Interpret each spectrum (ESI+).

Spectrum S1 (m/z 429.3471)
++++ (>60%): m/z 160.0758 [C10H10NO+]
+++ (25-60%): m/z 429.3476 [C27H45N2O2+ (precursor)]
++ (5-25%): m/z 177.1023 [C10H13N2O+] / 412.3211 [C27H42NO2+ loss of NH3]
+ (<5%): m/z 184.0737 / 317.1357
ID: Ion formula C27H45N2O2+; adduct and structure open. RT = 18.8 min

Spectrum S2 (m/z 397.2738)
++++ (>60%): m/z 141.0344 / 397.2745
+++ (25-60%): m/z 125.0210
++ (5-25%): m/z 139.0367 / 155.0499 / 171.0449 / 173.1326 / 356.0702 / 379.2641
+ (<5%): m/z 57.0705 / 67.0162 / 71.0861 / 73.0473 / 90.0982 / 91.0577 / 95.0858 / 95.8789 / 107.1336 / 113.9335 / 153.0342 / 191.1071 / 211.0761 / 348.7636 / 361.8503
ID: Not annotated. RT = 18.9 min

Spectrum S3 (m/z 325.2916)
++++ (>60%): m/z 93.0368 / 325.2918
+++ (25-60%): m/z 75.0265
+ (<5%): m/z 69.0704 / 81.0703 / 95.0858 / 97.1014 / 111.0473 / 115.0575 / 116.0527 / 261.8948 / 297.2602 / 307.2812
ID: No annotation. RT = 19.0 min

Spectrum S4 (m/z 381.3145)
++++ (>60%): m/z 381.3150 [C27H41O+ (precursor)]
++ (5-25%): m/z 323.2729 [C24H35+ loss of C3H6O] / 363.3047 [C27H39+ loss of H2O]
+ (<5%): m/z 57.0705 [C4H9+] / 69.0704 [C5H9+] / 71.0860 [C5H11+] / 81.0702 [C6H9+] / 83.0858 [C6H11+] / 95.0858 [C7H11+] / 107.0857 [C8H11+] / 109.1013 [C8H13+] / 111.1171 [C8H15+] / 131.0858 [C10H11+] / 141.0343 / 145.1014 [C11H13+] / 157.1014 [C12H13+] / 159.1169 [C12H15+] / 161.1328 [C12H17+] / 169.1012 [C13H13+] / 171.1170 [C13H15+] / 175.1118 [C12H15O+] / 199.1482 [C15H19+] / 209.1328 [C16H17+] / 211.1484 [C16H19+] / 215.1438 [C15H19O+] / 223.1483 [C17H19+] / 225.1638 [C17H21+] / 227.1437 [C16H19O+] / 241.1590 [C17H21O+] / 251.1799 [C19H23+] / 267.2109 [C20H27+] / 269.1903 [C19H25O+] / 297.2224 [C21H29O+ loss of C6H12] / 307.2423 [C23H31+ loss of C4H10O] / 340.3569 / 353.3203 [C26H41+ loss of CO]
ID: Tentative composition C27H41O+. RT = 19.0 min

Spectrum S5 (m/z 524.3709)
++++ (>60%): m/z 104.1071 [C5H14NO+] / 184.0735 [C5H15NO4P+] / 524.3717 [C26H55NO7P+ (precursor)]
++ (5-25%): m/z 86.0967 [C5H12N+]
+ (<5%): m/z 60.0813 / 85.1013 / 124.9998 / 163.0157 / 341.3041 / 506.3625 [C26H53NO6P+ loss of H2O]
ID: [M+H]+ of LPC 18:0, C26H54NO7P (rule-based lipid annotation). The spectrum gives chain length, not branching or attachment site. RT = 19.1 min

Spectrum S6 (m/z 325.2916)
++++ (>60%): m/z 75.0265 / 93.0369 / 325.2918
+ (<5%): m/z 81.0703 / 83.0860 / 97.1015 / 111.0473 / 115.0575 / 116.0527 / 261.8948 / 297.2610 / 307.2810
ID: No annotation. RT = 19.2 min

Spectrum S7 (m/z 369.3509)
++++ (>60%): m/z 369.3519 [C27H45+ (precursor)]
++ (5-25%): m/z 81.0702 [C6H9+] / 83.0858 [C6H11+] / 95.0858 [C7H11+] / 109.1013 [C8H13+] / 123.1169 [C9H15+] / 135.1169 [C10H15+] / 147.1170 [C11H15+] / 149.1326 [C11H17+] / 161.1326 [C12H17+] / 175.1483 [C13H19+]
+ (<5%): m/z 57.0705 [C4H9+] / 62.0606 / 67.0547 [C5H7+] / 69.0703 [C5H9+] / 71.0860 [C5H11+] / 93.0702 [C7H9+] / 97.1014 [C7H13+] / 105.0700 [C8H9+] / 107.0857 [C8H11+] / 111.1170 [C8H15+] / 119.0856 [C9H11+] / 121.1013 [C9H13+] / 133.1014 [C10H13+] / 163.1481 [C12H19+] / 189.1639 [C14H21+] / 203.1796 [C15H23+] / 215.1793 [C16H23+] / 229.1955 [C17H25+] / 233.2265 [C17H29+] / 243.2106 [C18H27+] / 247.2416 [C18H31+] / 257.2265 [C19H29+] / 259.2418 [C19H31+] / 287.2731 [C21H35+ loss of C6H10] / 328.3209
ID: Ion formula C27H45+; adduct and structure open. RT = 19.3 min

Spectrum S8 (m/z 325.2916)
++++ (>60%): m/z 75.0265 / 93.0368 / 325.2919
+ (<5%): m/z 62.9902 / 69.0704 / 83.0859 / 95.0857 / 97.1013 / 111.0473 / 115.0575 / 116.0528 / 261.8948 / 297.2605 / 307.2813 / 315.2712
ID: No annotation. RT = 19.4 min

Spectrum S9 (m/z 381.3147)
++++ (>60%): m/z 381.3154 [C27H41O+ (precursor)]
+++ (25-60%): m/z 227.1431 [C16H19O+] / 363.3047 [C27H39+ loss of H2O]
++ (5-25%): m/z 83.0859 [C6H11+] / 97.1013 [C7H13+] / 195.1169 [C15H15+] / 197.1326 [C15H17+] / 209.1326 [C16H17+] / 211.1484 [C16H19+] / 213.1275 [C15H17O+] / 215.1433 [C15H19O+] / 223.1484 [C17H19+] / 229.1588 [C16H21O+] / 237.1638 [C18H21+] / 241.1587 [C17H21O+] / 251.1792 [C19H23+] / 255.1743 [C18H23O+]
+ (<5%): m/z 55.0549 [C4H7+] / 57.0705 [C4H9+] / 69.0704 [C5H9+] / 71.0859 [C5H11+] / 95.0856 [C7H11+] / 109.1014 [C8H13+] / 111.1172 [C8H15+] / 157.1015 [C12H13+] / 175.1119 / 194.1096 / 199.1487 / 201.1276 [C14H17O+] / 225.1639 [C17H21+] / 265.1948 / 269.1901 [C19H25O+] / 279.2115 / 285.2214 / 307.2426 / 340.3576
ID: Ion formula C27H41O+; adduct and structure open. RT = 19.4 min

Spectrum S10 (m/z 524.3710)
++++ (>60%): m/z 104.1071 [C5H14NO+] / 184.0735 [C5H15NO4P+] / 524.3717 [C26H55NO7P+ (precursor)]
++ (5-25%): m/z 86.0968 [C5H12N+] / 506.3611 [C26H53NO6P+ loss of H2O]
+ (<5%): m/z 57.0704 / 58.0653 / 60.0813 / 71.0859 / 77.0795 / 95.0859 / 109.1012 / 125.0002 / 136.9069 / 141.1051 / 165.8882 / 167.9621 / 235.9420 / 258.1107 / 300.8410 / 341.3055 / 401.9251 / 447.2854
ID: [M+H]+ of LPC 18:0, C26H54NO7P (rule-based lipid annotation). The spectrum gives chain length, not branching or attachment site. RT = 19.5 min

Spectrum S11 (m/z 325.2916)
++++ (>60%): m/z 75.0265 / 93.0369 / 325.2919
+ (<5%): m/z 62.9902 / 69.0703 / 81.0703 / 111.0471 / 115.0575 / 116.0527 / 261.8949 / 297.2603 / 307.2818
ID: Not annotated. RT = 19.5 min

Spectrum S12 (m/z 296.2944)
++++ (>60%): m/z 296.2947 [C19H38NO+ (precursor)]
++ (5-25%): m/z 57.0705 [C4H9+] / 69.0704 [C5H9+] / 71.0860 [C5H11+] / 81.0702 [C6H9+] / 83.0859 [C6H11+] / 85.1015 [C6H13+] / 95.0858 [C7H11+] / 97.0649 [C6H9O+] / 97.1014 [C7H13+] / 100.0759 [C5H10NO+] / 107.0857 [C8H11+] / 109.1012 [C8H13+] / 111.0806 [C7H11O+] / 111.1169 [C8H15+] / 114.0916 [C6H12NO+] / 121.1013 [C9H13+] / 128.1072 [C7H14NO+] / 135.1169 [C10H15+] / 149.1325 [C11H17+] / 261.2577 [C19H33+ loss of H2O + NH3] / 279.2681 [C19H35O+ loss of NH3]
+ (<5%): m/z 55.0548 [C4H7+] / 67.0547 [C5H7+] / 123.1170 [C9H15+] / 125.0963 [C8H13O+] / 139.1118 [C9H15O+] / 142.1229 [C8H16NO+] / 156.1387 [C9H18NO+] / 163.1484 / 170.1540 [C10H20NO+] / 177.1641 / 191.1794 / 198.1855 [C12H24NO+ loss of C7H14] / 205.1953 / 255.2314
ID: Level 3: related to FA 22:1 amide, with -C3H6 (-42.0470 Da). Formula C19H37NO, [M+H]+. Most simply C3H6 fewer (shorter chain), position undetermined. RT = 19.6 min

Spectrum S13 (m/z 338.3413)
++++ (>60%): m/z 338.3418 [C22H44NO+ (precursor)]
++ (5-25%): m/z 57.0705 [C4H9+] / 69.0704 [C5H9+] / 71.0860 [C5H11+] / 81.0702 [C6H9+] / 83.0859 [C6H11+] / 95.0857 [C7H11+] / 97.1014 [C7H13+] / 100.0760 [C5H10NO+] / 109.1014 [C8H13+] / 111.1170 [C8H15+] / 121.1012 [C9H13+] / 135.1169 [C10H15+] / 149.1326 [C11H17+] / 303.3046 [C22H39+ loss of H2O + NH3] / 321.3151 [C22H41O+ loss of NH3]
+ (<5%): m/z 55.0548 [C4H7+] / 67.0548 [C5H7+] / 85.1015 [C6H13+] / 86.0604 [C4H8NO+] / 93.0703 [C7H9+] / 97.0650 [C6H9O+] / 107.0856 [C8H11+] / 111.0806 [C7H11O+] / 114.0914 [C6H12NO+] / 123.1168 [C9H15+] / 125.0961 [C8H13O+] / 125.1330 [C9H17+] / 128.1071 [C7H14NO+] / 139.1121 [C9H15O+] / 142.1230 [C8H16NO+] / 163.1480 [C12H19+] / 170.1539 [C10H20NO+] / 191.1796 / 212.2009 [C13H26NO+] / 299.0620
ID: [M+H]+ of FA 22:1 amide, C22H43NO; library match, given at the level the spectrum supports. RT = 19.6 min

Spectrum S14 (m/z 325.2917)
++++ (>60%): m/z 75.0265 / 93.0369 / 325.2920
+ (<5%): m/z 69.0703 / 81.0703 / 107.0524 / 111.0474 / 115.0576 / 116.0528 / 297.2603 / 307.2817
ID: Unknown. RT = 19.6 min

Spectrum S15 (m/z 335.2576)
++++ (>60%): m/z 95.0858 [C7H11+] / 303.2318 [C20H31O2+ loss of CH4O]
++ (5-25%): m/z 109.1013 [C8H13+] / 191.1066 [C12H15O2+] / 207.2109 [C15H27+] / 257.2263 [C19H29+ loss of C2H6O3] / 335.2581 [C21H35O3+ (precursor)]
+ (<5%): m/z 57.0705 / 69.0704 [C5H9+] / 71.0860 / 81.0702 [C6H9+] / 83.0859 / 93.0702 / 97.0285 / 97.1014 / 105.0699 / 107.0857 / 111.1168 / 121.1012 / 123.1170 [C9H15+] / 131.0858 / 133.1013 / 137.1327 / 145.1013 / 147.1169 / 149.0600 / 149.0963 / 151.1484 / 173.0963 / 177.0912 / 201.1276 / 205.1227 / 205.1951 / 219.1376 / 275.2370 / 285.2211
ID: Ion formula C21H35O3+; adduct and structure open. RT = 19.6 min

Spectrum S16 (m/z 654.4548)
++++ (>60%): m/z 654.4557 [C34H65NNaO9+ (precursor)]
+++ (25-60%): m/z 226.0688 [C8H13NNaO5+] / 410.2512 [C20H37NNaO6+]
++ (5-25%): m/z 392.2407 [C20H35NNaO5+]
+ (<5%): m/z 60.9081 / 111.0765 / 118.9336 / 142.9482 / 166.0477 [C6H9NNaO3+] / 192.2090 / 208.0586 / 218.9680 / 246.7193 / 320.2204 / 332.2205 / 350.2309 / 357.6705 / 437.1244 / 466.6636 / 470.2751 / 485.2598 / 597.7506
ID: C34H65NNaO9+; most likely C34H65NO9 as [M+Na]+. No structure assigned. This ion alone may not settle the call. RT = 19.7 min

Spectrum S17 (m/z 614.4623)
++++ (>60%): m/z 144.0657 [C6H10NO3+] / 614.4628 [C34H64NO8+ (precursor)]
+++ (25-60%): m/z 96.0446 [C5H6NO+] / 126.0551 [C6H8NO2+] / 322.2378 [C19H32NO3+] / 370.2587 [C20H36NO5+]
++ (5-25%): m/z 84.0447 [C4H6NO+] / 98.0602 [C5H8NO+] / 352.2482 [C20H34NO4+]
+ (<5%): m/z 69.0704 / 81.0339 / 83.0495 / 83.0859 / 95.0858 / 97.1015 / 98.0575 / 99.0444 / 101.0238 / 108.0446 / 109.0287 / 111.1173 / 127.0391 / 135.1171 / 138.0555 / 162.0763 / 186.0765 / 191.1798 / 209.1903 / 226.2174 / 292.2273 / 304.2272 / 310.2381 / 378.6979 / 388.2711 / 500.3121 / 609.3835
ID: Ion formula C34H64NO8+; adduct and structure open. This ion alone may not settle the call. RT = 19.7 min

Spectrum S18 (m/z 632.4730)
++++ (>60%): m/z 144.0658 [C6H10NO3+] / 614.4631 [C34H64NO8+ loss of H2O]
+++ (25-60%): m/z 84.0448 [C4H6NO+] / 126.0551 [C6H8NO2+] / 370.2588 [C20H36NO5+]
++ (5-25%): m/z 96.0446 [C5H6NO+] / 186.0761 [C8H12NO4+] / 292.2271 [C18H30NO2+] / 322.2377 [C19H32NO3+] / 352.2487 / 388.2692 [C20H38NO6+] / 632.4714 [C34H66NO9+ (precursor)]
+ (<5%): m/z 71.0860 / 83.0861 / 97.0287 / 97.1016 / 98.0602 / 108.0450 / 123.9417 / 125.8507 / 127.0390 / 209.1897 / 304.2269 / 310.2379 / 605.1807 / 619.1417
ID: C34H66NO9+; most likely C34H65NO9 as [M+H]+. No structure assigned. RT = 19.7 min.
Ranked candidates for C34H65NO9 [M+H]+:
CCCCCCCCCCCC(O)CC(=O)NC1C(O)OC(CO)C(O)C1OC(=O)CC(O)CCCCCCCCCCC (in silico), p=12%
CCCCCCCCCCCC(O)CC(=O)OC(CCCCCCCCCCC)CC(=O)NC(C=O)C(O)C(O)C(O)CO, p=8%
none of these, p=80%

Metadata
Source: Caenorhabditis elegans
Acquired on: Q Exactive HF
Material: worm body (endo-metabolome)
Strain: N2 (wild type)
Method: positive mode, MS2 top10
Genotype: wild type
Data set: Serotonin biosynthesis and metabolism in C. elegans
